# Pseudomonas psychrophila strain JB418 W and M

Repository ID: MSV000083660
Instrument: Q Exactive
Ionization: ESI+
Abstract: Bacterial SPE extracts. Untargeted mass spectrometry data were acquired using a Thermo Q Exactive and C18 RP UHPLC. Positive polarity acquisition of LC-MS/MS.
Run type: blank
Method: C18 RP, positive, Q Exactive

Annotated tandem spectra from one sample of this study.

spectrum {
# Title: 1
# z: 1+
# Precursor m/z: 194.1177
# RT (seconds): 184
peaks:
194.1175 = 100% "precursor", 136.8416 = 1%
136.0475 = 2%, 135.0440 = 63% "C8H7O2+ loss of C3H9N"
107.0489 = 4% "C7H7O+ loss of C4H9NO", 102.9701 = 2%
84.9598 = 7%, 65.0351 = 1%
58.0656 = 20% "C3H8N+", 57.9232 = 1%
}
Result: Ion formula C11H16NO2+; adduct and structure open.
Structure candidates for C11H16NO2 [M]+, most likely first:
0.32 (4-carboxyphenyl)methyl-trimethylazanium, C[N+](C)(C)Cc1ccc(C(=O)O)cc1
0.05 (3-carboxyphenyl)methyl-trimethylazanium, C[N+](C)(C)Cc1cccc(C(=O)O)c1
0.63 other

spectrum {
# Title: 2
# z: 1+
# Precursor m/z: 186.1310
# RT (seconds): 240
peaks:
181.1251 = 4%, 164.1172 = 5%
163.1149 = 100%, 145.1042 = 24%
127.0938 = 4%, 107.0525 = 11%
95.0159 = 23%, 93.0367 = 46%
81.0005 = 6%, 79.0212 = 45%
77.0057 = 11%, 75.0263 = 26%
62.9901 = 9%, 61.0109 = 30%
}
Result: No confident match or formula.

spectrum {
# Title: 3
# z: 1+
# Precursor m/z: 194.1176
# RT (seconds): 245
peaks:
194.1176 = 100% "precursor", 139.1244 = 1%
137.0962 = 2%, 136.0475 = 2%
135.0441 = 58% "C8H7O2+ loss of C3H9N", 121.1008 = 1%
107.0490 = 3% "C7H7O+ loss of C4H9NO", 91.8680 = 1%
87.0924 = 1%, 84.9600 = 8%
72.9027 = 1%, 64.9777 = 2%
59.0734 = 1%, 58.0656 = 20% "C3H8N+"
}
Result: Ion formula C11H16NO2+; adduct and structure open.
Structure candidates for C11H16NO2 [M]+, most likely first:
0.32 (4-carboxyphenyl)methyl-trimethylazanium, C[N+](C)(C)Cc1ccc(C(=O)O)cc1
0.05 (3-carboxyphenyl)methyl-trimethylazanium, C[N+](C)(C)Cc1cccc(C(=O)O)c1
0.63 other

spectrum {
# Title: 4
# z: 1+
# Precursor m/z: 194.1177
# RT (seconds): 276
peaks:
194.1176 = 100% "precursor", 177.1644 = 2%
171.0326 = 1%, 136.0477 = 2%
135.0441 = 63% "C8H7O2+ loss of C3H9N", 121.1010 = 1%
107.0857 = 1%, 107.0490 = 4% "C7H7O+ loss of C4H9NO"
102.9705 = 2%, 84.9599 = 9%
81.0699 = 1%, 64.9777 = 2%
59.0734 = 1%, 58.0656 = 17% "C3H8N+"
}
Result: Ion formula C11H16NO2+; adduct and structure open.
Structure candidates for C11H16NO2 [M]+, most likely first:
0.32 (4-carboxyphenyl)methyl-trimethylazanium, C[N+](C)(C)Cc1ccc(C(=O)O)cc1
0.05 (3-carboxyphenyl)methyl-trimethylazanium, C[N+](C)(C)Cc1cccc(C(=O)O)c1
0.63 other

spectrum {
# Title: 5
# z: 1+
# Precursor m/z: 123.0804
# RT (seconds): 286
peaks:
123.0804 = 39% "precursor", 118.0346 = 3%
100.0244 = 8%, 97.0283 = 2%
97.0076 = 2%, 95.0856 = 2%
95.0493 = 2%, 90.9477 = 2%
88.0232 = 39%, 81.0699 = 3%
79.0181 = 100% "C5H3O+ loss of C3H8", 72.9374 = 4%
70.0129 = 24%, 56.9653 = 29%
}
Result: Ion C8H11O+, likely [M+H]+ of C8H10O; structure open.

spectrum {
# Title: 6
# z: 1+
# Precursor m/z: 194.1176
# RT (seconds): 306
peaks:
194.1176 = 100% "precursor", 136.0476 = 3%
135.0441 = 65% "C8H7O2+ loss of C3H9N", 121.8477 = 1%
120.9802 = 1%, 107.0491 = 3% "C7H7O+ loss of C4H9NO"
91.8670 = 1%, 84.9597 = 7%
64.9777 = 2%, 58.0657 = 20% "C3H8N+"
56.9648 = 1%
}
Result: Ion formula C11H16NO2+; adduct and structure open.
Structure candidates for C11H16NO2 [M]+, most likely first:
0.32 (4-carboxyphenyl)methyl-trimethylazanium, C[N+](C)(C)Cc1ccc(C(=O)O)cc1
0.05 (3-carboxyphenyl)methyl-trimethylazanium, C[N+](C)(C)Cc1cccc(C(=O)O)c1
0.63 other

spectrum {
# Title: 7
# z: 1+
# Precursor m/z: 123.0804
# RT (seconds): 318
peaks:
123.0805 = 40% "precursor", 118.0350 = 3%
113.9638 = 2%, 100.0244 = 7%
95.0857 = 2%, 90.9477 = 3%
88.0233 = 39%, 82.0140 = 2%
81.0702 = 3%, 79.0181 = 100% "C5H3O+ loss of C3H8"
72.9375 = 8%, 70.0129 = 23%
61.0077 = 2%, 56.9653 = 25%
}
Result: Ion C8H11O+, likely [M+H]+ of C8H10O; structure open. Likely class: Benzene and substituted derivatives.
Structure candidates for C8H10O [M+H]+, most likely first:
0.09 4-Methylbenzyl alcohol, Cc1ccc(CO)cc1
0.06 Benzyl methyl ether, COCc1ccccc1
0.05 1-Phenylethanol, CC(O)c1ccccc1
0.05 2-Methylbenzyl alcohol, Cc1ccccc1CO
0.04 2-Phenylethanol, OCCc1ccccc1
0.71 other

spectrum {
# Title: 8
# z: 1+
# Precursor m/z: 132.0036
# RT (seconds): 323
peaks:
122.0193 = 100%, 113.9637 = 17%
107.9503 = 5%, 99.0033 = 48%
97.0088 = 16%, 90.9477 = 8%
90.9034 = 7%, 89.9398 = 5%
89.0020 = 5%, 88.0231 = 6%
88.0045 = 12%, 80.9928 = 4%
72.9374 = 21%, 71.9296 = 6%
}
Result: No confident match or formula.

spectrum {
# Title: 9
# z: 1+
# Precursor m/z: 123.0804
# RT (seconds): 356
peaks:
123.0805 = 26% "precursor", 118.0353 = 1%
100.0243 = 5%, 97.0283 = 2%
95.0857 = 1%, 90.9477 = 2%
88.0232 = 39%, 82.0140 = 1%
81.0700 = 2%, 79.0181 = 100% "C5H3O+ loss of C3H8"
72.9374 = 7%, 70.0129 = 22%
61.0076 = 2%, 56.9653 = 27%
}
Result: Ion C8H11O+, likely [M+H]+ of C8H10O; structure open. Likely class: Benzene and substituted derivatives.
Structure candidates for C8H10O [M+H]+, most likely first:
0.09 4-Methylbenzyl alcohol, Cc1ccc(CO)cc1
0.06 Benzyl methyl ether, COCc1ccccc1
0.05 1-Phenylethanol, CC(O)c1ccccc1
0.05 2-Methylbenzyl alcohol, Cc1ccccc1CO
0.04 2-Phenylethanol, OCCc1ccccc1
0.71 other

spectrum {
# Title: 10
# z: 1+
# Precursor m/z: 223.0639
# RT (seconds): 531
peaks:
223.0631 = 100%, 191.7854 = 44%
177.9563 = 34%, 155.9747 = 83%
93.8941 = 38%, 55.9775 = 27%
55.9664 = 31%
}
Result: Unassigned.

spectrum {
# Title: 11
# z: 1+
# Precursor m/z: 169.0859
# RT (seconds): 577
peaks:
169.0862 = 22% "precursor", 151.0755 = 6% "C9H11O2+ loss of H2O"
148.8709 = 5%, 140.9508 = 6%
127.0751 = 16% "C7H11O2+ loss of C2H2O", 123.0803 = 58% "C8H11O+ loss of CH2O2"
111.0805 = 6% "C7H11O+ loss of C2H2O2", 111.0439 = 48% "C6H7O2+ loss of C3H6O"
109.0648 = 100% "C7H9O+ loss of C2H4O2", 95.0488 = 5% "C6H7O+ loss of C3H6O2"
81.0700 = 49% "C6H9+ loss of C3H4O3", 79.0546 = 7% "C6H7+ loss of C3H6O3"
}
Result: Ion C9H13O3+, likely [M+H]+ of C9H12O3; structure open.
Structure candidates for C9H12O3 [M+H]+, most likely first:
0.40 3-methyl-2-(3-oxobutyl)-2H-furan-5-one, CC(=O)CCC1OC(=O)C=C1C
0.10 3,5-dimethyl-5-(2-oxopropyl)furan-2-one, CC(=O)CC1(C)C=C(C)C(=O)O1
0.05 CC(=O)CCC1=C(C)COC1=O (in silico)
0.45 other

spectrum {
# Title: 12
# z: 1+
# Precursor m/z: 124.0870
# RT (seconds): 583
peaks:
124.0869 = 100% "precursor", 108.0561 = 1% "C5H6N3+ loss of CH4"
107.0605 = 2% "C6H7N2+ loss of NH3", 95.0855 = 2%
84.0558 = 1% "C3H6N3+ loss of C3H4", 84.0446 = 1%
83.0605 = 5% "C4H7N2+ loss of C2H3N", 81.0701 = 2%
79.0543 = 1%, 67.0546 = 1% "C5H7+ loss of CH3N3"
}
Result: Ion formula C6H10N3+; adduct and structure open. Likely class: Diazines.

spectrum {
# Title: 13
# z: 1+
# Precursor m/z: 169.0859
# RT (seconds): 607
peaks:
169.0867 = 22% "precursor", 149.9298 = 6%
127.0753 = 12% "C7H11O2+ loss of C2H2O", 123.0803 = 66% "C8H11O+ loss of CH2O2"
111.0439 = 36% "C6H7O2+ loss of C3H6O", 110.0682 = 8%
109.0648 = 100% "C7H9O+ loss of C2H4O2", 81.0699 = 42% "C6H9+ loss of C3H4O3"
}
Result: Ion C9H13O3+, likely [M+H]+ of C9H12O3; structure open.
Structure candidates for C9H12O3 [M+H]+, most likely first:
0.40 3-methyl-2-(3-oxobutyl)-2H-furan-5-one, CC(=O)CCC1OC(=O)C=C1C
0.10 3,5-dimethyl-5-(2-oxopropyl)furan-2-one, CC(=O)CC1(C)C=C(C)C(=O)O1
0.05 CC(=O)CCC1=C(C)COC1=O (in silico)
0.45 other

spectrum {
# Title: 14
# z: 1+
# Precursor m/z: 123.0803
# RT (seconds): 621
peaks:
123.0803 = 100% "precursor", 108.0570 = 1% "C7H8O+•"
107.0604 = 1%, 105.0693 = 1% "C8H9+ loss of H2O"
95.0854 = 4% "C7H11+ loss of CO", 95.0604 = 1%
93.0697 = 1% "C7H9+ loss of CH2O", 88.0233 = 1%
83.0605 = 1%, 81.0700 = 6% "C6H9+ loss of C2H2O"
79.0543 = 1% "C6H7+ loss of C2H4O", 79.0179 = 3% "C5H3O+ loss of C3H8"
67.0546 = 3% "C5H7+ loss of C3H4O", 56.9651 = 1%
}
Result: Ion C8H11O+, likely [M+H]+ of C8H10O; structure open. Likely class: Phenols.
Structure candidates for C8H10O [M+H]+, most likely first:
0.08 3,4-Xylenol, Cc1ccc(O)cc1C
0.06 2,6-Xylenol, Cc1cccc(C)c1O
0.05 4-Ethylphenol, CCc1ccc(O)cc1
0.04 2,4-dimethylphenol, Cc1ccc(O)c(C)c1
0.04 2,3-dimethylphenol, Cc1cccc(O)c1C
0.73 other

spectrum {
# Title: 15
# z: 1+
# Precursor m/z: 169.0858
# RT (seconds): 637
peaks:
169.0858 = 17% "precursor", 127.0752 = 15% "C7H11O2+ loss of C2H2O"
123.0804 = 50% "C8H11O+ loss of CH2O2", 111.0440 = 21% "C6H7O2+ loss of C3H6O"
109.0648 = 100% "C7H9O+ loss of C2H4O2", 95.0856 = 8% "C7H11+ loss of C2H2O3"
81.0701 = 44% "C6H9+ loss of C3H4O3"
}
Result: Ion C9H13O3+, likely [M+H]+ of C9H12O3; structure open.
Structure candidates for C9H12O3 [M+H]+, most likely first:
0.16 3-methyl-2-(3-oxobutyl)-2H-furan-5-one, CC(=O)CCC1OC(=O)C=C1C
0.08 CC(=O)CCC1=C(C)COC1=O (in silico)
0.05 3,5-dimethyl-5-(2-oxopropyl)furan-2-one, CC(=O)CC1(C)C=C(C)C(=O)O1
0.03 2-(3-oxobutyl)cyclopentane-1,3-dione, CC(=O)CCC1C(=O)CCC1=O
0.68 other

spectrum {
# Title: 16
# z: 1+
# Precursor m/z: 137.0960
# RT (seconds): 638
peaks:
137.0960 = 100% "precursor", 121.0751 = 6%
110.0717 = 5%, 109.1014 = 25% "C8H13+ loss of CO"
109.0760 = 6%, 109.0649 = 9% "C7H9O+ loss of C2H4"
96.0556 = 6%, 95.0856 = 26% "C7H11+ loss of C2H2O"
95.0602 = 5%, 91.0544 = 8% "C7H7+ loss of C2H6O"
81.0700 = 10% "C6H9+ loss of C3H4O", 67.0546 = 17% "C5H7+ loss of C4H6O"
}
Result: Ion formula C9H13O+; adduct and structure open.
Structure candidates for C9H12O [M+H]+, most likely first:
0.05 4-Ethyl-2-methylphenol, CCc1ccc(O)c(C)c1
0.04 2-Ethyl-6-methylphenol, CCc1cccc(C)c1O
0.04 Cc1ccc(C(C)O)cc1
0.03 2-Ethyl-4-methylphenol, CCc1cc(C)ccc1O
0.84 other

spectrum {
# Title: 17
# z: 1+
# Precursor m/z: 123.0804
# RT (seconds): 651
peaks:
123.0805 = 100% "precursor", 108.0570 = 1% "C7H8O+•"
105.0702 = 1% "C8H9+ loss of H2O", 95.0856 = 4% "C7H11+ loss of CO"
95.0602 = 1%, 83.0605 = 2%
81.0701 = 5% "C6H9+ loss of C2H2O", 79.0547 = 1% "C6H7+ loss of C2H4O"
67.0546 = 3% "C5H7+ loss of C3H4O", 55.0547 = 1% "C4H7+ loss of C4H4O"
}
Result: Ion C8H11O+, likely [M+H]+ of C8H10O; structure open. Likely class: Phenols.
Structure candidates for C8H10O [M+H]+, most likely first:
0.08 3,4-Xylenol, Cc1ccc(O)cc1C
0.06 2,6-Xylenol, Cc1cccc(C)c1O
0.05 4-Ethylphenol, CCc1ccc(O)cc1
0.04 2,4-dimethylphenol, Cc1ccc(O)c(C)c1
0.04 2,3-dimethylphenol, Cc1cccc(O)c1C
0.73 other

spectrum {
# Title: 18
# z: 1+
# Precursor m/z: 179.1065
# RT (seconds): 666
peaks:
179.1057 = 100% "precursor", 161.0968 = 17% "C11H13O+ loss of H2O"
137.0960 = 93% "C9H13O+ loss of C2H2O", 133.1009 = 19% "C10H13+ loss of CH2O2"
121.1006 = 12% "C9H13+ loss of C2H2O2", 80.9022 = 9%
}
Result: Ion formula C11H15O2+; adduct and structure open.

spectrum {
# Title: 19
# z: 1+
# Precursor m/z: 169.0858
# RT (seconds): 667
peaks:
169.0857 = 17% "precursor", 156.0317 = 6%
127.0752 = 18% "C7H11O2+ loss of C2H2O", 123.0803 = 53% "C8H11O+ loss of CH2O2"
111.0807 = 6% "C7H11O+ loss of C2H2O2", 111.0439 = 38% "C6H7O2+ loss of C3H6O"
109.0648 = 100% "C7H9O+ loss of C2H4O2", 91.8655 = 14%
81.0701 = 41% "C6H9+ loss of C3H4O3", 63.0247 = 6%
}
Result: Ion C9H13O3+, likely [M+H]+ of C9H12O3; structure open.
Structure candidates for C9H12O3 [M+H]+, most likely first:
0.40 3-methyl-2-(3-oxobutyl)-2H-furan-5-one, CC(=O)CCC1OC(=O)C=C1C
0.10 3,5-dimethyl-5-(2-oxopropyl)furan-2-one, CC(=O)CC1(C)C=C(C)C(=O)O1
0.05 CC(=O)CCC1=C(C)COC1=O (in silico)
0.45 other

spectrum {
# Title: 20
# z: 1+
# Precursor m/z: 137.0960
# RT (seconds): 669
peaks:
137.0960 = 100% "precursor", 122.0729 = 5% "C8H10O+•"
119.0858 = 6% "C9H11+ loss of H2O", 109.1010 = 24% "C8H13+ loss of CO"
109.0760 = 8%, 109.0646 = 10% "C7H9O+ loss of C2H4"
98.9882 = 4%, 95.0855 = 26% "C7H11+ loss of C2H2O"
95.0603 = 6%, 81.0700 = 9% "C6H9+ loss of C3H4O"
67.0546 = 18% "C5H7+ loss of C4H6O"
}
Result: Ion formula C9H13O+; adduct and structure open.

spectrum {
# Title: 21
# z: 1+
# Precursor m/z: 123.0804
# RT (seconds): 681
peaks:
123.0805 = 100% "precursor", 107.0603 = 1%
95.0856 = 4% "C7H11+ loss of CO", 95.0603 = 2%
95.0494 = 1% "C6H7O+ loss of C2H4", 93.0700 = 1% "C7H9+ loss of CH2O"
83.0606 = 1%, 82.0400 = 1%
81.0701 = 5% "C6H9+ loss of C2H2O", 79.0545 = 1% "C6H7+ loss of C2H4O"
79.0180 = 1% "C5H3O+ loss of C3H8", 67.0546 = 3% "C5H7+ loss of C3H4O"
}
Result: Ion C8H11O+, likely [M+H]+ of C8H10O; structure open. Likely class: Phenols.
Structure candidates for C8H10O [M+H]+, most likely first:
0.08 3,4-Xylenol, Cc1ccc(O)cc1C
0.06 2,6-Xylenol, Cc1cccc(C)c1O
0.05 4-Ethylphenol, CCc1ccc(O)cc1
0.04 2,4-dimethylphenol, Cc1ccc(O)c(C)c1
0.04 2,3-dimethylphenol, Cc1cccc(O)c1C
0.73 other

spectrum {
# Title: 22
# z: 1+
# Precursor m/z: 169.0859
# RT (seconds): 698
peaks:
169.0859 = 19% "precursor", 153.0904 = 5%
151.0748 = 9% "C9H11O2+ loss of H2O", 127.0755 = 12% "C7H11O2+ loss of C2H2O"
123.0803 = 44% "C8H11O+ loss of CH2O2", 120.0255 = 5%
113.9116 = 6%, 111.0441 = 25% "C6H7O2+ loss of C3H6O"
109.0648 = 100% "C7H9O+ loss of C2H4O2", 81.0702 = 35% "C6H9+ loss of C3H4O3"
69.0338 = 5% "C4H5O+"
}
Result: Ion C9H13O3+, likely [M+H]+ of C9H12O3; structure open.
Structure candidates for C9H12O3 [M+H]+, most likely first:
0.40 3-methyl-2-(3-oxobutyl)-2H-furan-5-one, CC(=O)CCC1OC(=O)C=C1C
0.10 3,5-dimethyl-5-(2-oxopropyl)furan-2-one, CC(=O)CC1(C)C=C(C)C(=O)O1
0.05 CC(=O)CCC1=C(C)COC1=O (in silico)
0.45 other

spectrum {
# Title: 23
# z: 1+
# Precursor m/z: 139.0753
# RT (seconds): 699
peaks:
139.0754 = 100% "precursor", 121.1011 = 17%
116.9720 = 17%, 111.0803 = 6% "C7H11O+ loss of CO"
97.0650 = 23% "C6H9O+ loss of C2H2O", 95.0855 = 7% "C7H11+ loss of CO2"
93.0700 = 8% "C7H9+ loss of CH2O2", 56.0499 = 5%
53.9594 = 3%
}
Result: Ion formula C8H11O2+; adduct and structure open.
Structure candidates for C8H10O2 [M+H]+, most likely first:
0.05 Anisyl alcohol, COc1ccc(CO)cc1
0.04 [(E)-hex-2-en-4-ynyl] acetate, CC#CC=CCOC(C)=O
0.03 3-Acetyl-2,5-dimethylfuran, CC(=O)c1cc(C)oc1C
0.88 other

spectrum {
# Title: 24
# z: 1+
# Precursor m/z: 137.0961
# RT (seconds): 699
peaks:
137.0961 = 100% "precursor", 122.0724 = 7% "C8H10O+•"
119.0853 = 6% "C9H11+ loss of H2O", 114.0172 = 5%
109.1013 = 16% "C8H13+ loss of CO", 109.0646 = 8% "C7H9O+ loss of C2H4"
95.0855 = 25% "C7H11+ loss of C2H2O", 95.0490 = 4% "C6H7O+ loss of C3H6"
82.1145 = 4%, 81.0703 = 9% "C6H9+ loss of C3H4O"
67.0545 = 14% "C5H7+ loss of C4H6O", 66.0372 = 4%
54.0056 = 3%
}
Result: Ion formula C9H13O+; adduct and structure open.
Structure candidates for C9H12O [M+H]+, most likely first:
0.05 4-Ethyl-2-methylphenol, CCc1ccc(O)c(C)c1
0.04 2-Ethyl-6-methylphenol, CCc1cccc(C)c1O
0.04 Cc1ccc(C(C)O)cc1
0.03 2-Ethyl-4-methylphenol, CCc1cc(C)ccc1O
0.84 other

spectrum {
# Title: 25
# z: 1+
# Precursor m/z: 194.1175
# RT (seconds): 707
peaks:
194.1172 = 100% "precursor", 177.0774 = 2%
176.1062 = 2%, 176.0820 = 2%
152.1181 = 2%, 152.0815 = 4%
136.0865 = 3%, 136.0469 = 3%
135.0914 = 3%, 135.0441 = 57% "C8H7O2+ loss of C3H9N"
124.0868 = 3%, 107.0490 = 3% "C7H7O+ loss of C4H9NO"
89.0595 = 5%, 58.0656 = 17% "C3H8N+"
}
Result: Ion formula C11H16NO2+; adduct and structure open.
Structure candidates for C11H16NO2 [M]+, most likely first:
0.41 (4-carboxyphenyl)methyl-trimethylazanium, C[N+](C)(C)Cc1ccc(C(=O)O)cc1
0.59 other

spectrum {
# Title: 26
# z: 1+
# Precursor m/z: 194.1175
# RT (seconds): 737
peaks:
194.1176 = 100% "precursor", 188.9246 = 11%
171.0381 = 2%, 170.9729 = 5%
170.9144 = 5%, 141.9707 = 3%
136.0471 = 4%, 135.0440 = 54% "C8H7O2+ loss of C3H9N"
111.9684 = 2%, 107.0492 = 3% "C7H7O+ loss of C4H9NO"
102.9702 = 6%, 84.9599 = 22%
64.9777 = 2%, 58.0657 = 17% "C3H8N+"
}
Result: Ion formula C11H16NO2+; adduct and structure open.
Structure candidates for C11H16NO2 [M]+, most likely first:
0.32 (4-carboxyphenyl)methyl-trimethylazanium, C[N+](C)(C)Cc1ccc(C(=O)O)cc1
0.05 (3-carboxyphenyl)methyl-trimethylazanium, C[N+](C)(C)Cc1cccc(C(=O)O)c1
0.63 other
